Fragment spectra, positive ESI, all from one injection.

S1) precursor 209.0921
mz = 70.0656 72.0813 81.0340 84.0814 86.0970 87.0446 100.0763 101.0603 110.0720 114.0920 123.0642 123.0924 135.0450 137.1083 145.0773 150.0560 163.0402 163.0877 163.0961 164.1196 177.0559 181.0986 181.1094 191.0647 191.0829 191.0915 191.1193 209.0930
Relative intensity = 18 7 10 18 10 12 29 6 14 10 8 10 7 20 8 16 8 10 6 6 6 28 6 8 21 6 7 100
assignment = [C4H8N+] [C4H10N+] [C5H5O+] [C5H10N+] - [C4H7O2+] [C5H10NO+] [C5H9O2+] - - - [C7H11N2+ (C3H2O3 lost)] [C8H7O2+ (C2H6N2O lost)] [C8H13N2+ (C2O3 lost)] [C9H9N2+ (CH2O2 + H2O lost)] [C8H8NO2+ (C2H5NO lost)] [C9H7O3+ (CH6N2 lost)] [C9H11N2O+ (CH2O2 lost)] - - - [C9H13N2O2+ (CO lost)] - - [C10H11N2O2+ (H2O lost)] - - [C10H13N2O3+ (precursor)]
Assignment: Ion C10H13N2O3+, likely [M+H]+ of C10H12N2O3; structure open. Energy setting: 30.

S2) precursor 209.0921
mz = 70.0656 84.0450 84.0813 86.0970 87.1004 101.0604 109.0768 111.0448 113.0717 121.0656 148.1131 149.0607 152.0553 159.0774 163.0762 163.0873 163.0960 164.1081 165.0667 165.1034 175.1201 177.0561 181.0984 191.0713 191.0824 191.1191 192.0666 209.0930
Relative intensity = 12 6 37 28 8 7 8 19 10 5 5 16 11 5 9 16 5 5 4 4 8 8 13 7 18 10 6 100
assignment = [C4H8N+] [C4H6NO+] [C5H10N+] - - [C5H9O2+] [C6H9N2+] [C6H7O2+ (C4H6N2O lost)] [C5H9N2O+ (C5H4O2 lost)] [C8H9O+ (C2H4N2O2 lost)] - [C9H9O2+ (CH4N2O lost)] - [C6H11N2O3+ (C4H2 lost)] - [C9H11N2O+ (CH2O2 lost)] - - [C8H9N2O2+ (C2H4O lost)] [C9H13N2O+ (CO2 lost)] - - [C9H13N2O2+ (CO lost)] - [C10H11N2O2+ (H2O lost)] - [C10H10NO3+ (NH3 lost)] [C10H13N2O3+ (precursor)]
Assignment: Ion formula C10H13N2O3+; adduct and structure open. Energy setting: 30.

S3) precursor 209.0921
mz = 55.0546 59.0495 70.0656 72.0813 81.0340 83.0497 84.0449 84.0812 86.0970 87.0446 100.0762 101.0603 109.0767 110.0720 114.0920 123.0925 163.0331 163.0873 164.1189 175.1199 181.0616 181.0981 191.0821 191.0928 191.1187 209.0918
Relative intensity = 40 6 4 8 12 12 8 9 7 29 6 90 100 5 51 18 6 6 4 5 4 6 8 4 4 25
assignment = [C4H7+] [C3H7O+] [C4H8N+] [C4H10N+] [C5H5O+] [C5H7O+] [C4H6NO+] [C5H10N+] - [C4H7O2+] [C5H10NO+] [C5H9O2+] [C6H9N2+] - - [C7H11N2+ (C3H2O3 lost)] - [C9H11N2O+ (CH2O2 lost)] - - [C8H9N2O3+ (C2H4 lost)] [C9H13N2O2+ (CO lost)] [C10H11N2O2+ (H2O lost)] - - [C10H13N2O3+ (precursor)]
Assignment: Ion C10H13N2O3+, likely [M+H]+ of C10H12N2O3; structure open. Energy setting: 30.

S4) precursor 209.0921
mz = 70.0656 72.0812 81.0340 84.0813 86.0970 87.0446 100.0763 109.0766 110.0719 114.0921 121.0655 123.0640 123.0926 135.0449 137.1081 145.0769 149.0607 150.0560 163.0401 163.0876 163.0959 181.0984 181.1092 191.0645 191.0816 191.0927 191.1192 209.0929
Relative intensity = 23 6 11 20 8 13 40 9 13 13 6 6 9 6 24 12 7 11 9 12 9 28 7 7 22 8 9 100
assignment = [C4H8N+] [C4H10N+] [C5H5O+] [C5H10N+] - [C4H7O2+] [C5H10NO+] [C6H9N2+] - - [C8H9O+ (C2H4N2O2 lost)] - [C7H11N2+ (C3H2O3 lost)] [C8H7O2+ (C2H6N2O lost)] [C8H13N2+ (C2O3 lost)] [C9H9N2+ (CH2O2 + H2O lost)] [C9H9O2+ (CH4N2O lost)] [C8H8NO2+ (C2H5NO lost)] [C9H7O3+ (CH6N2 lost)] [C9H11N2O+ (CH2O2 lost)] - [C9H13N2O2+ (CO lost)] - - - - - [C10H13N2O3+ (precursor)]
Assignment: Ion formula C10H13N2O3+; adduct and structure open. Energy setting: 30.

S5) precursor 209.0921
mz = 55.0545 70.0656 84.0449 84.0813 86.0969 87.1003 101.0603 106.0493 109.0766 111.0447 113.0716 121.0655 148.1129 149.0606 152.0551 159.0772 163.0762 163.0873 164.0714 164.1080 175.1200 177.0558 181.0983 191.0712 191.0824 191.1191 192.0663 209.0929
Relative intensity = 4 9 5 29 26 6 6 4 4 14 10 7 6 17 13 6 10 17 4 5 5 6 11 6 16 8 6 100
assignment = [C4H7+] [C4H8N+] [C4H6NO+] [C5H10N+] - - [C5H9O2+] - [C6H9N2+] [C6H7O2+ (C4H6N2O lost)] [C5H9N2O+ (C5H4O2 lost)] [C8H9O+ (C2H4N2O2 lost)] - [C9H9O2+ (CH4N2O lost)] - [C6H11N2O3+ (C4H2 lost)] - [C9H11N2O+ (CH2O2 lost)] [C9H10NO2+ (CH3NO lost)] - - - [C9H13N2O2+ (CO lost)] - [C10H11N2O2+ (H2O lost)] - [C10H10NO3+ (NH3 lost)] [C10H13N2O3+ (precursor)]
Assignment: Ion formula C10H13N2O3+; adduct and structure open. Energy setting: 30.

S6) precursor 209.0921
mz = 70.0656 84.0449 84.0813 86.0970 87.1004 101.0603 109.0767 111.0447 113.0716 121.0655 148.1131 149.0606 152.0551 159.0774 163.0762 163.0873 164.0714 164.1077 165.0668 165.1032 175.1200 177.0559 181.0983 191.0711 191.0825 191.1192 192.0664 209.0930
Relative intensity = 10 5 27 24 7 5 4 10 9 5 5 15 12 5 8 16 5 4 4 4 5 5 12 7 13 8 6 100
assignment = [C4H8N+] [C4H6NO+] [C5H10N+] - - [C5H9O2+] [C6H9N2+] [C6H7O2+ (C4H6N2O lost)] [C5H9N2O+ (C5H4O2 lost)] [C8H9O+ (C2H4N2O2 lost)] - [C9H9O2+ (CH4N2O lost)] - [C6H11N2O3+ (C4H2 lost)] - [C9H11N2O+ (CH2O2 lost)] [C9H10NO2+ (CH3NO lost)] - [C8H9N2O2+ (C2H4O lost)] [C9H13N2O+ (CO2 lost)] - - [C9H13N2O2+ (CO lost)] - [C10H11N2O2+ (H2O lost)] - [C10H10NO3+ (NH3 lost)] [C10H13N2O3+ (precursor)]
Assignment: Ion formula C10H13N2O3+; adduct and structure open. Energy setting: 30.

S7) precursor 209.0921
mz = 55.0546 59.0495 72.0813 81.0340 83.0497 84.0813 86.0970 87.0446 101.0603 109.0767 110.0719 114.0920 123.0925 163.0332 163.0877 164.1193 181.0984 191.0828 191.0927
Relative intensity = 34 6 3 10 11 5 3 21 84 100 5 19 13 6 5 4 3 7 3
assignment = [C4H7+] [C3H7O+] - [C5H5O+] [C5H7O+] [C5H10N+] - [C4H7O2+] [C5H9O2+] [C6H9N2+] - - [C7H11N2+ (C3H2O3 lost)] - [C9H11N2O+ (CH2O2 lost)] - - [C10H11N2O2+ (H2O lost)] -
Assignment: Ion C10H13N2O3+, likely [M+H]+ of C10H12N2O3; structure open. Energy setting: 30.

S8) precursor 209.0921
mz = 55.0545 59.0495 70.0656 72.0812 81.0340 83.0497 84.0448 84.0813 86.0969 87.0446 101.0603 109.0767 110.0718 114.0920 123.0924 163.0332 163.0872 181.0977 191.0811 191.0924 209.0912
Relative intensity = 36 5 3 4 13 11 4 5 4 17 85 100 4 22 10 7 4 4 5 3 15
assignment = [C4H7+] [C3H7O+] - [C4H10N+] [C5H5O+] [C5H7O+] - [C5H10N+] - [C4H7O2+] [C5H9O2+] [C6H9N2+] - - [C7H11N2+ (C3H2O3 lost)] - [C9H11N2O+ (CH2O2 lost)] - - - [C10H13N2O3+ (precursor)]
Assignment: Ion C10H13N2O3+, likely [M+H]+ of C10H12N2O3; structure open. Energy setting: 30.

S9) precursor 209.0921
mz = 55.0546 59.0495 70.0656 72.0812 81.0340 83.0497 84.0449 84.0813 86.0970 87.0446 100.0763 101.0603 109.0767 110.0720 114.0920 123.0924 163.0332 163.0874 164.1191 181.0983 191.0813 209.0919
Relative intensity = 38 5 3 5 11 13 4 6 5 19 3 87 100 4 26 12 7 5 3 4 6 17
assignment = [C4H7+] [C3H7O+] - [C4H10N+] [C5H5O+] [C5H7O+] [C4H6NO+] [C5H10N+] - [C4H7O2+] - [C5H9O2+] [C6H9N2+] - - [C7H11N2+ (C3H2O3 lost)] - [C9H11N2O+ (CH2O2 lost)] - [C9H13N2O2+ (CO lost)] - [C10H13N2O3+ (precursor)]
Assignment: Ion C10H13N2O3+, likely [M+H]+ of C10H12N2O3; structure open. Energy setting: 30.

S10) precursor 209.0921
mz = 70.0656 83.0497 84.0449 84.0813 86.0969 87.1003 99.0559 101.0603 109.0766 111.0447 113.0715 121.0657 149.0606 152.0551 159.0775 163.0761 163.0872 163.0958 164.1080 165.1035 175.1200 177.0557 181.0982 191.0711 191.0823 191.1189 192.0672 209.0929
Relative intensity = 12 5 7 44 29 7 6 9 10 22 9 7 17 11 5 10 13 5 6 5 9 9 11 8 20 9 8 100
assignment = [C4H8N+] [C5H7O+] [C4H6NO+] [C5H10N+] - - [C4H7N2O+] [C5H9O2+] [C6H9N2+] [C6H7O2+ (C4H6N2O lost)] [C5H9N2O+ (C5H4O2 lost)] [C8H9O+ (C2H4N2O2 lost)] [C9H9O2+ (CH4N2O lost)] - [C6H11N2O3+ (C4H2 lost)] - [C9H11N2O+ (CH2O2 lost)] - - [C9H13N2O+ (CO2 lost)] - - [C9H13N2O2+ (CO lost)] - [C10H11N2O2+ (H2O lost)] - [C10H10NO3+ (NH3 lost)] [C10H13N2O3+ (precursor)]
Assignment: Ion formula C10H13N2O3+; adduct and structure open. Energy setting: 30.

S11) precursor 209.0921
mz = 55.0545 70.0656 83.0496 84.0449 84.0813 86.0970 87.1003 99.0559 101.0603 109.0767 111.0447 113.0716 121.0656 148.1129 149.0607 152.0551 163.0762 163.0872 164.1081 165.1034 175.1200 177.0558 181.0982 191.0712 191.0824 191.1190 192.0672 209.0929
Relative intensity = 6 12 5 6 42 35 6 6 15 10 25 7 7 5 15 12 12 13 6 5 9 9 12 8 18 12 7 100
assignment = [C4H7+] [C4H8N+] [C5H7O+] [C4H6NO+] [C5H10N+] - - [C4H7N2O+] [C5H9O2+] [C6H9N2+] [C6H7O2+ (C4H6N2O lost)] [C5H9N2O+ (C5H4O2 lost)] [C8H9O+ (C2H4N2O2 lost)] - [C9H9O2+ (CH4N2O lost)] - - [C9H11N2O+ (CH2O2 lost)] - [C9H13N2O+ (CO2 lost)] - - [C9H13N2O2+ (CO lost)] - [C10H11N2O2+ (H2O lost)] - [C10H10NO3+ (NH3 lost)] [C10H13N2O3+ (precursor)]
Assignment: Ion formula C10H13N2O3+; adduct and structure open. Energy setting: 30.

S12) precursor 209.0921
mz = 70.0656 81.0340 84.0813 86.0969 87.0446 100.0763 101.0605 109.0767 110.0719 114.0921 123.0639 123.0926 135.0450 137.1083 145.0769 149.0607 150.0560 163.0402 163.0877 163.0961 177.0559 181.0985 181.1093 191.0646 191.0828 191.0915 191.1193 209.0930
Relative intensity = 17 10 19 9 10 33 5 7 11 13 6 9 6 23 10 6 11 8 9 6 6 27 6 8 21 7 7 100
assignment = [C4H8N+] [C5H5O+] [C5H10N+] - [C4H7O2+] [C5H10NO+] [C5H9O2+] [C6H9N2+] - - - [C7H11N2+ (C3H2O3 lost)] [C8H7O2+ (C2H6N2O lost)] [C8H13N2+ (C2O3 lost)] [C9H9N2+ (CH2O2 + H2O lost)] [C9H9O2+ (CH4N2O lost)] [C8H8NO2+ (C2H5NO lost)] [C9H7O3+ (CH6N2 lost)] [C9H11N2O+ (CH2O2 lost)] - - [C9H13N2O2+ (CO lost)] - - [C10H11N2O2+ (H2O lost)] - - [C10H13N2O3+ (precursor)]
Assignment: Ion C10H13N2O3+, likely [M+H]+ of C10H12N2O3; structure open. Energy setting: 30.

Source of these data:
MS platform: Thermo Orbitrap Exploris 480
Preparation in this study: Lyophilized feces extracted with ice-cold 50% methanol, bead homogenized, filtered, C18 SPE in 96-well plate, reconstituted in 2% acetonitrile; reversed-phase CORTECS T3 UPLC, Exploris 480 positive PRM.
Sample metadata: material: feces; extract: 50% methanol, C18 solid phase extraction; clinical group: healthy control; sample source: Fecal sample; chromatography: Reversed phase; CORTECS UPLC T3 (50 x 2.1mm, 1.6um)
Study: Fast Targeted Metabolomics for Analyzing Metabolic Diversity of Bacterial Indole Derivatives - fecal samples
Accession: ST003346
